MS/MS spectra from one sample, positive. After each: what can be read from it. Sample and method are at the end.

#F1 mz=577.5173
strong (>30%): 95.0851 [C7H11+] 109.1009 [C8H13+] 577.5178 [C37H69O4+ precursor]
medium (5-30%): 93.0695 [C7H9+] 97.1008 [C7H13+] 111.1165 [C8H15+] 121.1009 [C9H13+] 123.1166 [C9H15+] 135.1167 [C10H15+] 137.1323 [C10H17+] 149.1323 [C11H17+] 239.2368 [C16H31O+] 247.2417 [C18H31+] 265.2522 [C18H33O+]
Annotation?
The ion is C37H69O4+. Class: Glycerolipids. Retention time: 71.4 min.

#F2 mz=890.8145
strong (>30%): 577.5182 [C37H69O4+] 591.5342 [C38H71O4+] 617.5499 [C40H73O4+]
medium (5-30%): 95.0852 [C7H11+] 97.1008 [C7H13+] 109.1009 [C8H13+] 121.1010 [C9H13+] 135.1167 [C10H15+] 265.2522 [C18H33O+] 279.2677 [C19H35O+] 563.5030 [C36H67O4+] 589.5189 [C38H69O4+] 603.5339 [C39H71O4+] 605.5502 [C39H73O4+]
Annotation?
triacylglycerol; TG 53:2; C56H104O6; [M+NH4]+. Sum composition; the individual chains are not resolved. Retention time: 71.6 min.

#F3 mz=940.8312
strong (>30%): 95.0852 [C7H11+] 109.1010 [C8H13+] 119.0854 [C9H11+] 203.1794 [C15H23+] 341.3047 [C21H41O3+] 593.5500 [C38H73O4+] 619.5656 [C40H75O4+] 639.5342 [C42H71O4+] 653.5495 [C43H73O4+]
medium (5-30%): 91.0539 [C7H7+] 105.0696 [C8H9+] 117.0697 [C9H9+] 131.0854 [C10H11+] 133.1011 [C10H13+]
Which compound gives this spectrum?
triacylglycerol; TG 57:5; C60H106O6; [M+NH4]+. Retention time: 71.6 min.

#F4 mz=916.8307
strong (>30%): 603.5344 [C39H71O4+] 617.5500 [C40H73O4+]
medium (5-30%): 95.0852 [C7H11+] 97.1008 [C7H13+] 109.1009 [C8H13+] 121.1010 [C9H13+] 135.1168 [C10H15+] 149.1324 [C11H17+] 247.2422 [C18H31+] 265.2523 [C18H33O+] 279.2680 [C19H35O+] 589.5188 [C38H69O4+] 631.5652 [C41H75O4+]
weak (<5%): 111.1166 [C8H15+]
What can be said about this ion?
triacylglycerol; TG 55:3; C58H106O6; [M+NH4]+. Sum composition; the individual chains are not resolved. Retention time: 71.6 min.

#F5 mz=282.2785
strong (>30%): 97.1008 [C7H13+] 247.2419 [C18H31+] 265.2522 [C18H33O+] 282.2789 [C18H36NO+ precursor]
medium (5-30%): 95.0852 [C7H11+] 100.0754 [C5H10NO+] 109.1009 [C8H13+] 111.1166 [C8H15+] 114.0911 [C6H12NO+] 121.1010 [C9H13+] 128.1068 [C7H14NO+] 135.1167 [C10H15+] 149.1323 [C11H17+] 163.1479
Identity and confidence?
C18H35NO, seen as [M+H]+: FA 18:1 amide. The chain is known only by its carbons and double bonds. Belongs to fatty acid amide. Retention time: 71.7 min.

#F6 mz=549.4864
strong (>30%): 95.0852 [C7H11+] 549.4869 [C35H65O4+ precursor]
medium (5-30%): 97.1008 [C7H13+] 109.1009 [C8H13+] 111.1165 [C8H15+] 121.1010 [C9H13+] 123.1166 [C9H15+] 135.1168 [C10H15+] 137.1324 [C10H17+] 149.1324 [C11H17+] 219.2108 [C16H27+] 237.2213 [C16H29O+] 239.2363 [C16H31O+] 265.2525 [C18H33O+]
Annotation?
The ion is C35H65O4+. Class: Glycerolipids. Retention time: 71.8 min.

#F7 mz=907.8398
strong (>30%): 184.0732 [C9H12O4+•] 579.5257 605.5434 [C34H73N2O6+] 606.5494 607.5570 608.5590 [C38H74NO4+]
medium (5-30%): 95.0852 [C7H11+] 109.1008 [C8H13+] 266.2558 578.5211 580.5286 [C36H70NO4+] 604.5380 633.5717 634.5734 [C40H76NO4+]
What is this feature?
Formula C56H107NO6 ([M+NH4]+), rings plus double bonds: 4. No structure assigned. Retention time: 71.9 min.

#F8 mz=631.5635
strong (>30%): 95.0852 [C7H11+] 97.1008 [C7H13+] 109.1009 [C8H13+] 121.1010 [C9H13+] 135.1168 [C10H15+] 149.1323 [C11H17+] 631.5656 [C41H75O4+ precursor]
medium (5-30%): 93.0695 [C7H9+] 107.0853 [C8H11+] 111.1166 [C8H15+] 123.1166 [C9H15+] 137.1324 [C10H17+] 265.2522 [C18H33O+] 293.2836 [C20H37O+]
What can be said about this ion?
Ion formula probably C41H75O4+. Retention time: 72.0 min.

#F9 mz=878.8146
strong (>30%): 577.5179 [C37H69O4+] 579.5336 [C37H71O4+] 605.5497 [C39H73O4+]
medium (5-30%): 95.0851 [C7H11+] 97.1008 [C7H13+] 109.1008 [C8H13+] 123.1166 [C9H15+] 239.2367 [C16H31O+] 247.2419 [C18H31+] 265.2521 [C18H33O+] 267.2679 [C18H35O+] 313.2729 [C19H37O3+] 551.5026 [C35H67O4+] 607.5658 [C39H75O4+]
What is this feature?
triacylglycerol; TG 52:1; C55H104O6; [M+NH4]+. Only the total of carbons and double bonds is known. Retention time: 72.2 min.

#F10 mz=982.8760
strong (>30%): 95.0852 [C7H11+] 109.1008 [C8H13+] 121.1009 [C9H13+] 135.1166 [C10H15+] 343.2991 [C24H39O+] 605.5493 [C39H73O4+] 633.5812 [C41H77O4+] 655.5655 [C43H75O4+] 681.5811 [C45H77O4+] 683.5964 [C45H79O4+]
medium (5-30%): 123.1166 [C9H15+] 627.5333 [C41H71O4+] 659.5962 [C43H79O4+] 709.6117 [C47H81O4+]
Annotation?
Level 3: TG 60:5 | C63H112O6 | [M+NH4]+. Retention time: 72.2 min.

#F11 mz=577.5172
strong (>30%): 95.0852 [C7H11+] 577.5181 [C37H69O4+ precursor]
medium (5-30%): 97.1008 [C7H13+] 109.1009 [C8H13+] 111.1165 [C8H15+] 121.1009 [C9H13+] 123.1167 [C9H15+] 135.1167 [C10H15+] 137.1322 [C10H17+] 149.1323 [C11H17+] 239.2364 [C16H31O+] 247.2421 [C18H31+] 265.2521 [C18H33O+]
weak (<5%): 165.1636 [C12H21+]
Identity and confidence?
The ion is C37H69O4+. Class: Glycerolipids. Retention time: 72.5 min.

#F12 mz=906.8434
strong (>30%): 605.5505 [C39H73O4+] 606.5534 607.5646 [C39H75O4+] 608.5696 634.5848
medium (5-30%): 95.0852 [C7H11+] 97.1009 [C7H13+] 109.1010 [C8H13+] 123.1167 [C9H15+] 184.0733 265.2526 [C18H33O+] 579.5336 [C37H71O4+] 580.5383 633.5803 [C41H77O4+]
Best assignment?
Lipid: TG 54:1 (C57H108O6, [M+NH4]+). Sum composition; the individual chains are not resolved. Retention time: 72.5 min.

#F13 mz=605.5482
strong (>30%): 95.0853 [C7H11+] 605.5505 [C39H73O4+ precursor]
medium (5-30%): 97.1009 [C7H13+] 109.1010 [C8H13+] 111.1167 [C8H15+] 121.1011 [C9H13+] 123.1168 [C9H15+] 135.1169 [C10H15+] 137.1325 [C10H17+] 149.1325 [C11H17+] 247.2422 [C18H31+] 265.2526 [C18H33O+] 267.2683 [C18H35O+]
weak (<5%): 151.1480 [C11H19+]
What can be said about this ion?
The ion is C39H73O4+. Class: Glycerolipids. Retention time: 72.5 min.

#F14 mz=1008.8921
strong (>30%): 91.0537 [C7H7+] 93.0694 [C7H9+] 95.0851 [C7H11+] 97.1007 [C7H13+] 105.0696 [C8H9+] 109.1009 [C8H13+] 117.0695 [C9H9+] 119.0853 [C9H11+] 121.1009 [C9H13+] 131.0852 [C10H11+] 133.1012 [C10H13+] 135.1167 [C10H15+] 145.1010 [C11H13+] 661.6104 [C43H81O4+]
Identity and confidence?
Likely formula C65H114O6 ([M+NH4]+, ion C65H118NO6+). Class: Glycerolipids. Retention time: 72.6 min.

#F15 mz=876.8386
strong (>30%): 577.5176 [C37H69O4+] 603.5336
medium (5-30%): 95.0851 [C7H11+] 109.1010 [C8H13+] 135.1168 [C10H15+] 184.0730 265.2523 [C18H33O+] 575.5021
weak (<5%): 97.1007 [C7H13+] 111.1165 121.1010 [C9H13+] 239.2376 [C16H31O+] 247.2427 [C18H31+] 605.5523
What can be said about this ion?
Level 4: C56H106O5 | [M+NH4]+. Retention time: 72.7 min.

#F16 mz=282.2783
strong (>30%): 95.0852 [C7H11+] 97.1009 [C7H13+] 100.0754 [C5H10NO+] 109.1009 [C8H13+] 111.0803 [C7H11O+] 111.1166 [C8H15+] 114.0911 [C6H12NO+] 121.1010 [C9H13+] 128.1068 [C7H14NO+] 135.1168 [C10H15+] 149.1324 [C11H17+] 247.2420 [C18H31+] 265.2523 [C18H33O+] 282.2790 [C18H36NO+ precursor]
What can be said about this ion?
[M+H]+ of FA 18:1 amide, C18H35NO; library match, given at the level the spectrum supports. Compound class: fatty acid amide. Retention time: 72.8 min.

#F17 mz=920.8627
strong (>30%): 95.0852 [C7H11+] 591.5343 [C38H71O4+] 605.5502 [C39H73O4+] 619.5657 [C40H75O4+] 621.5811 [C40H77O4+] 633.5814 [C41H77O4+] 647.5969 [C42H79O4+]
medium (5-30%): 97.1008 [C7H13+] 109.1009 [C8H13+] 123.1167 [C9H15+] 265.2523 [C18H33O+] 577.5176 [C37H69O4+] 593.5488 [C38H73O4+] 607.5654 [C39H75O4+]
What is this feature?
triacylglycerol; TG 55:1; C58H110O6; [M+NH4]+. Only the total of carbons and double bonds is known. Retention time: 72.8 min.

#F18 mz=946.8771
strong (>30%): 645.5819 [C42H77O4+] 647.5974 [C42H79O4+] 673.6129 [C44H81O4+]
medium (5-30%): 95.0853 [C7H11+] 97.1009 [C7H13+] 109.1010 [C8H13+] 563.5043 [C36H67O4+] 577.5189 [C37H69O4+] 591.5345 [C38H71O4+] 605.5514 [C39H73O4+] 617.5510 [C40H73O4+] 619.5663 [C40H75O4+] 633.5816 [C41H77O4+] 661.6150 [C43H81O4+]
Which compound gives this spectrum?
[M+NH4]+ of TG 57:2, C60H112O6 (rule-based lipid annotation). Retention time: 72.9 min.

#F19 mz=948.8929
strong (>30%): 95.0852 [C7H11+] 109.1009 [C8H13+] 563.5028 [C36H67O4+] 564.5057 578.5218 649.6125 [C42H81O4+] 650.6160 664.6321 675.6273 [C44H83O4+] 676.6312
medium (5-30%): 97.1009 [C7H13+] 550.4910 577.5186 [C37H69O4+] 678.6454
What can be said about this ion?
[M+NH4]+ of TG 57:1, C60H114O6 (rule-based lipid annotation). Only the total of carbons and double bonds is known. Retention time: 73.5 min.

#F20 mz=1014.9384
strong (>30%): 603.5335 [C39H71O4+] 715.6585 [C47H87O4+]
medium (5-30%): 95.0851 [C7H11+] 97.1008 [C7H13+] 109.1009 [C8H13+] 121.1010 [C9H13+] 123.1165 [C9H15+] 135.1167 [C10H15+] 265.2521 [C18H33O+] 377.3775 [C26H49O+] 605.5493 [C39H73O4+] 631.5649 [C41H75O4+] 687.6271 [C45H83O4+] 713.6440 [C47H85O4+]
What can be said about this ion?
triacylglycerol; TG 62:3; C65H120O6; [M+NH4]+. Only the total of carbons and double bonds is known. Retention time: 73.6 min.

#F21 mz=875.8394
strong (>30%): 97.1007 [C7H13+] 229.2159 [C14H29O2+] 257.2472 [C16H33O2+]
medium (5-30%): 95.0851 [C7H11+] 103.0748 [C5H11O2+] 109.1008 [C8H13+] 111.1166 [C8H15+] 123.1168 [C9H15+] 184.0731 239.2369 [C16H31O+] 285.2786 [C18H37O2+] 313.3097 [C20H41O2+] 619.5983
weak (<5%): 523.4773
Best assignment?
Likely formula C57H110O5 ([M+H]+, ion C57H111O5+). Class: Glycerolipids. Retention time: 73.6 min.

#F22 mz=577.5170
strong (>30%): 95.0851 [C7H11+] 97.1009 [C7H13+] 109.1008 [C8H13+] 121.1010 [C9H13+] 135.1166 [C10H15+]
medium (5-30%): 93.0695 [C7H9+] 107.0853 [C8H11+] 111.1167 [C8H15+] 123.1166 [C9H15+] 137.1322 [C10H17+] 149.1322 [C11H17+] 151.1481 [C11H19+] 265.2516 [C18H33O+] 577.5179 [C37H69O4+ precursor]
What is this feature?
The ion is C37H69O4+. Class: Glycerolipids. Retention time: 73.6 min.

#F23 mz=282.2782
strong (>30%): 247.2419 [C18H31+] 265.2523 [C18H33O+] 282.2789 [C18H36NO+ precursor]
medium (5-30%): 95.0852 [C7H11+] 97.1008 [C7H13+] 109.1009 [C8H13+] 111.1166 [C8H15+] 114.0911 [C6H12NO+] 121.1010 [C9H13+] 128.1068 [C7H14NO+] 135.1167 [C10H15+] 142.1226 [C8H16NO+] 149.1323 [C11H17+] 163.1479
What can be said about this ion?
Lipid FA 18:1 amide (C18H35NO, [M+H]+), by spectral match. The chain is known only by its carbons and double bonds. Class: fatty acid amide. Retention time: 73.8 min.

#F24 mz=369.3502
strong (>30%): 369.3514 [C27H45+ precursor]
medium (5-30%): 109.1009 [C8H13+] 135.1168 [C10H15+] 147.1167 [C11H15+] 149.1323 [C11H17+] 161.1323 [C12H17+] 175.1480 [C13H19+] 215.1792 [C16H23+] 243.2104 [C18H27+] 259.2419 [C19H31+]
weak (<5%): 95.0852 [C7H11+] 189.1639 [C14H21+] 203.1794 [C15H23+] 257.2262 [C19H29+]
Annotation?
The ion is C27H45+. Class: Steroids and steroid derivatives. Retention time: 74.3 min.

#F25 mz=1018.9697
strong (>30%): 605.5488 [C39H73O4+] 633.5800 [C41H77O4+] 717.6735 [C47H89O4+] 719.6891 [C47H91O4+]
medium (5-30%): 95.0851 [C7H11+] 97.1007 [C7H13+] 109.1008 [C8H13+] 121.1009 [C9H13+] 123.1170 [C9H15+] 135.1163 [C10H15+] 265.2521 [C18H33O+] 689.6427 [C45H85O4+] 691.6600 [C45H87O4+] 745.7044 [C49H93O4+]
Annotation?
Level 3: TG 62:1 | C65H124O6 | [M+NH4]+. Sum composition; the individual chains are not resolved. Retention time: 74.7 min.

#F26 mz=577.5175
strong (>30%): 95.0850 [C7H11+] 109.1007 [C8H13+] 577.5182 [C37H69O4+ precursor]
medium (5-30%): 97.1009 [C7H13+] 111.1166 [C8H15+] 121.1009 [C9H13+] 123.1167 [C9H15+] 135.1169 [C10H15+] 149.1325 [C11H17+] 239.2373 [C16H31O+] 247.2422 [C18H31+] 265.2521 [C18H33O+]
weak (<5%): 93.0694 [C7H9+] 110.1030
Annotation?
The ion is C37H69O4+. Class: Glycerolipids. Retention time: 74.9 min.

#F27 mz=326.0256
strong (>30%): 224.9786 [C8H5N2O2S2+] 266.0050 [C10H8N3O2S2+] 266.9891 [C10H7N2O3S2+]
Which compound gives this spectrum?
C12H12N3O4S2+ fits the precursor and fragments; [M+H]+ of C12H11N3O4S2. Structure not assigned. Retention time: 74.9 min.

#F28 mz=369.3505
strong (>30%): 369.3513 [C27H45+ precursor]
medium (5-30%): 135.1167 [C10H15+] 147.1167 [C11H15+] 149.1323 [C11H17+] 161.1323 [C12H17+] 175.1480 [C13H19+] 243.2106 [C18H27+] 257.2261 [C19H29+]
weak (<5%): 95.0852 [C7H11+] 109.1009 [C8H13+] 189.1638 [C14H21+] 203.1794 [C15H23+] 215.1791 [C16H23+] 259.2418 [C19H31+]
Annotation?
The ion is C27H45+. Class: Steroids and steroid derivatives. Retention time: 75.5 min.

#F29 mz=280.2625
strong (>30%): 245.2262 [C18H29+] 263.2367 [C18H31O+] 280.2630 [C18H34NO+ precursor]
medium (5-30%): 95.0850 [C7H11+] 109.1009 [C8H13+] 165.1636 [C12H21+] 172.1156 204.0874
weak (<5%): 123.1167 [C9H15+] 137.1324 [C10H17+] 149.1324 [C11H17+] 151.1479 [C11H19+] 156.1381 [C9H18NO+] 179.1788 [C13H23+]
Identity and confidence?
The ion is C18H34NO+. Retention time: 75.6 min.

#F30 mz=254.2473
strong (>30%): 219.2105 [C16H27+] 237.2210 [C16H29O+] 254.2473 [C16H32NO+ precursor]
medium (5-30%): 95.0851 [C7H11+] 97.1008 [C7H13+] 100.0752 [C5H10NO+] 111.1166 [C8H15+] 114.0911 [C6H12NO+] 121.1011 [C9H13+] 123.1165 [C9H15+] 128.1068 [C7H14NO+] 135.1167 [C10H15+] 149.1322 163.1478
What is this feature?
Likely formula C16H31NO ([M+H]+, ion C16H32NO+). Class: Fatty Acyls. Retention time: 75.7 min.

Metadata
Source: Homo sapiens
Mass spectrometer: LTQ Orbitrap Velos
Preparation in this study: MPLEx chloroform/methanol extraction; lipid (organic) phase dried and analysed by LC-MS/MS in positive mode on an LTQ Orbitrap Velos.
Time: 7 hours
Method: lipidomics, positive mode
Material: Calu-3 2B4 cells
Treatment: MERS-CoV delta4b mutant infection
Project: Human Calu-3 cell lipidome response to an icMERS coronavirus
